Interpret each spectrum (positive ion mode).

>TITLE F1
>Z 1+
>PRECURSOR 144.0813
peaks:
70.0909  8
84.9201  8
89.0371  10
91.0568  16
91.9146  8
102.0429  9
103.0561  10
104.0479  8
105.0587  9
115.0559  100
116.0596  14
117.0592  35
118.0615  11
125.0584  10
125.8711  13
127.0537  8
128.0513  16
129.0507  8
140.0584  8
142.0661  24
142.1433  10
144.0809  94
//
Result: Ion formula C10H10N+; adduct and structure open. Likely class: Indoles and derivatives. Eluted at 1.4 min.
Peak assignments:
144.0809: precursor
128.0513: C9H6N+ (CH4 lost)
127.0537: C10H7+ (NH3 lost)
115.0559: C9H7+ (CH3N lost)
104.0479: C7H6N+ (C3H4 lost)
103.0561: C8H7+ (C2H3N lost)
89.0371: C7H5+ (C3H5N lost)

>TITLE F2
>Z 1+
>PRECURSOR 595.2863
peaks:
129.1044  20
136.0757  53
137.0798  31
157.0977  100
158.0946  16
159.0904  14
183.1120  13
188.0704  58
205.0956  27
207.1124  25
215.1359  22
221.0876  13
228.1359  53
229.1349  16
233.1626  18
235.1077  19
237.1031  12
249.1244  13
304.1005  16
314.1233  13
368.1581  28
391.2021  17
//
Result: Ion C30H39N6O7+, likely [M+H]+ of C30H38N6O7; structure open. Likely class: Polypeptides. Eluted at 4.3 min.
Peak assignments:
249.1244: C13H17N2O3+
237.1031: C15H13N2O+
235.1077: C12H15N2O3+
229.1349: C14H17N2O+
221.0876: C6H13N4O5+
207.1124: C11H15N2O2+
188.0704: C11H10NO2+
183.1120: C9H15N2O2+
159.0904: C10H11N2+
157.0977: C7H13N2O2+
136.0757: C8H10NO+

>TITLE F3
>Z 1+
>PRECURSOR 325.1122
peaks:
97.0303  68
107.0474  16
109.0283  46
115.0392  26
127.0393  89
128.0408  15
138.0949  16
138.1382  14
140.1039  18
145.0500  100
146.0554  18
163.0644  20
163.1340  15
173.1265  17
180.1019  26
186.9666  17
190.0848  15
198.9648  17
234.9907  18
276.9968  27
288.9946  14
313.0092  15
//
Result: Ion formula C12H21O10+; adduct and structure open. Eluted at 4.7 min.
Peak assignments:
163.1340: C8H19O3+ (C4H2O7 lost)
145.0500: C6H9O4+ (C6H12O6 lost)
127.0393: C6H7O3+ (C6H14O7 lost)
115.0392: C5H7O3+
109.0283: C6H5O2+
107.0474: C7H7O+
97.0303: C5H5O2+

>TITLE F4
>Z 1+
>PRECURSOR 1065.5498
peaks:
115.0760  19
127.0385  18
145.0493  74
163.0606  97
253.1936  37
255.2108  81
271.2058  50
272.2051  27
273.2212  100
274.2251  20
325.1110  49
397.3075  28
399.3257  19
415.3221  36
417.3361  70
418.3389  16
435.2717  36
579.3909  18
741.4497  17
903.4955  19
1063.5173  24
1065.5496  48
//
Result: Tomatoside A, CC(CCC1(O)OC2CC3C4CCC5CC(OC6OC(CO)C(OC7OC(CO)C(O)C(O)C7OC7OC(CO)C(O)C(O)C7O)C(O)C6O)CCC5(C)C4CCC3(C)C2C1C)COC1OC(CO)C(O)C(O)C1O or a close isomer (C51H86O24, [M+H-H2O]+). Likely class: Steroids and steroid derivatives. Eluted at 5.2 min.
Peak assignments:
1065.5496: precursor
903.4955: C45H75O18+ (C6H10O5 lost)
741.4497: C39H65O13+
417.3361: C27H45O3+
415.3221: C27H43O3+
399.3257: C27H43O2+
397.3075: C27H41O2+
273.2212: C19H29O+
271.2058: C19H27O+
255.2108: C19H27+
253.1936: C19H25+
163.0606: C6H11O5+
145.0493: C6H9O4+
127.0385: C6H7O3+
115.0760: C6H11O2+

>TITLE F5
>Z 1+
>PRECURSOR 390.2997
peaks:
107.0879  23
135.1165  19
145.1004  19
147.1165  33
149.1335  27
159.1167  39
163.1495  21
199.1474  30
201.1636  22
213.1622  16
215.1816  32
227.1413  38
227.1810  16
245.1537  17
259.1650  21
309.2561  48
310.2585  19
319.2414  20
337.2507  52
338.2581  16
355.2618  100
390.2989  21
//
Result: Ion C24H40NO3+, likely [M+H]+ of C24H39NO3; structure open. Likely class: Steroids and steroid derivatives. Eluted at 6.0 min.
Peak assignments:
390.2989: precursor
355.2618: C24H35O2+ (H2O + NH3 lost)
337.2507: C24H33O+ (2 H2O + NH3 lost)
319.2414: C24H31+ (H9NO3 lost)
309.2561: C23H33+ (CH7NO3 lost)
245.1537: C16H21O2+ (C8H19NO lost)
227.1810: C17H23+ (C7H17NO3 lost)
215.1816: C16H23+ (C8H17NO3 lost)
213.1622: C16H21+ (C8H19NO3 lost)
201.1636: C15H21+ (C9H19NO3 lost)
199.1474: C15H19+ (C9H21NO3 lost)
163.1495: C12H19+
159.1167: C12H15+
149.1335: C11H17+
147.1165: C11H15+
145.1004: C11H13+
135.1165: C10H15+

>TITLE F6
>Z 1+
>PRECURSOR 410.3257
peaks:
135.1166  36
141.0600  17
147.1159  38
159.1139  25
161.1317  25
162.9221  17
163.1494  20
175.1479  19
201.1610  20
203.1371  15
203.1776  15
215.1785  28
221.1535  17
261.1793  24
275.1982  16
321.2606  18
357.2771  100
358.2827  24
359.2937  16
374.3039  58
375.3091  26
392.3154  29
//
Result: Ion formula C24H44NO4+; adduct and structure open. Likely class: Steroids and steroid derivatives. Eluted at 6.5 min.
Peak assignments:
392.3154: C24H42NO3+ (H2O lost)
374.3039: C24H40NO2+ (2 H2O lost)
357.2771: C24H37O2+ (2 H2O + NH3 lost)
321.2606: C24H33+ (H11NO4 lost)
221.1535: C14H21O2+ (C10H23NO2 lost)
215.1785: C16H23+ (C8H21NO4 lost)
203.1776: C15H23+
175.1479: C13H19+
163.1494: C12H19+
161.1317: C12H17+
147.1159: C11H15+
135.1166: C10H15+

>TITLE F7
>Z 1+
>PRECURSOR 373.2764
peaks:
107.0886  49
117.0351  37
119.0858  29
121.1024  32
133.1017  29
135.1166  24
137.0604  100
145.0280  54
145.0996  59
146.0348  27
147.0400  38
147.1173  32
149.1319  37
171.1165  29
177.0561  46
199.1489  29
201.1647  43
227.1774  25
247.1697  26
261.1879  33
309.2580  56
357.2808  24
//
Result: Ion formula C24H37O3+; adduct and structure open. Eluted at 7.9 min.
Chance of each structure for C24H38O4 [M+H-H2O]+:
12-Ketolithocholic acid, CC(CCC(=O)O)C1CCC2C3CCC4CC(O)CCC4(C)C3CC(=O)C12C: 16%
7beta-Hydroxy-12-oxo-5beta-cholan-24-oic Acid, CC(CCC(=O)O)C1CCC2C3C(O)CC4CCCCC4(C)C3CC(=O)C12C: 3%
something else: 81%
Peak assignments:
309.2580: C23H33+ (CH2O2 + H2O lost)
261.1879: C17H25O2+ (C7H12O lost)
247.1697: C16H23O2+ (C8H14O lost)
227.1774: C17H23+ (C7H14O3 lost)
201.1647: C15H21+ (C9H16O3 lost)
199.1489: C15H19+ (C9H18O3 lost)
177.0561: C10H9O3+ (C14H28 lost)
171.1165: C13H15+
149.1319: C11H17+
147.1173: C11H15+
145.0996: C11H13+
145.0280: C9H5O2+
137.0604: C8H9O2+
135.1166: C10H15+
133.1017: C10H13+
121.1024: C9H13+
119.0858: C9H11+
117.0351: C8H5O+

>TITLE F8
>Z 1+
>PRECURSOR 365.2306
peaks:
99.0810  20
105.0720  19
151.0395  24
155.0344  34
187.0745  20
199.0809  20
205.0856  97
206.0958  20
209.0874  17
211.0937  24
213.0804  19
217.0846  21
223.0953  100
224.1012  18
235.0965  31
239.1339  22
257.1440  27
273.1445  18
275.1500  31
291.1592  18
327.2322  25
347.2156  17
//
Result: Ion formula C21H33O5+; adduct and structure open. Eluted at 9.9 min.
Chance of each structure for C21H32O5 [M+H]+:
CCC(C)C(=O)c1c(O)cc(O)c(CCC(C)(O)CCC=C(C)C)c1O: 15%
something else: 85%
Peak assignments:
291.1592: C17H23O4+ (C4H10O lost)
235.0965: C13H15O4+ (C8H18O lost)
223.0953: C12H15O4+ (C9H18O lost)
205.0856: C12H13O3+ (C9H20O2 lost)
187.0745: C12H11O2+ (C9H22O3 lost)
155.0344: C7H7O4+
151.0395: C8H7O3+
99.0810: C6H11O+

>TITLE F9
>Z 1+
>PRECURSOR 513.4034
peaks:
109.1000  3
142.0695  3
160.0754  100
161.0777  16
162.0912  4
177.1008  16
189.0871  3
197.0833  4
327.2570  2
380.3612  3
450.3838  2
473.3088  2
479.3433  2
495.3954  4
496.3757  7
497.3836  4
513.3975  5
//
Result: Ion C32H53N2O3+, likely [M+H]+ of C32H52N2O3; structure open. Likely class: Indoles and derivatives. Eluted at 12.2 min.
Peak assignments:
496.3757: C32H50NO3+ (NH3 lost)
495.3954: C32H51N2O2+ (H2O lost)
177.1008: C10H13N2O+
160.0754: C10H10NO+

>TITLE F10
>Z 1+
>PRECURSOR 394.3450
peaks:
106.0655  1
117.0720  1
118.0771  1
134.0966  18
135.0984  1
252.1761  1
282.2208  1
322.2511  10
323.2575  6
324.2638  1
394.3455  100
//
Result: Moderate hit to DODPA, CC(C)(C)CC(C)(C)c1ccc(Nc2ccc(C(C)(C)CC(C)(C)C)cc2)cc1; C28H43N as [M+H]+. The formula is firmer than the structure. Eluted at 14.1 min.
Peak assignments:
394.3455: precursor
322.2511: C23H32N+ (C5H12 lost)
252.1761: C18H22N+ (C10H22 lost)
134.0966: C9H12N+

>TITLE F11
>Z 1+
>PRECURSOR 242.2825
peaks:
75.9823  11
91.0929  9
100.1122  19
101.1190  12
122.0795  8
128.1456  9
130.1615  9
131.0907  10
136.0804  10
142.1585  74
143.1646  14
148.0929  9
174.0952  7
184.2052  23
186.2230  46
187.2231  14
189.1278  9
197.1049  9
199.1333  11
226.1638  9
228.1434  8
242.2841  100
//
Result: Ion formula C16H36N+; adduct and structure open. Likely class: Organonitrogen compounds. Eluted at 16.2 min.
Peak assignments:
242.2841: precursor
186.2230: C12H28N+ (C4H8 lost)
184.2052: C12H26N+ (C4H10 lost)
142.1585: C9H20N+ (C7H16 lost)
100.1122: C6H14N+ (C10H22 lost)

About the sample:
Organism or sample type: Homo sapiens
Instrument: maXis
Study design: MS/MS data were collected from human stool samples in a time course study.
Material: stool
Method: maXis instrument, MS/MS
Project: Human Stool Study from Human Stool
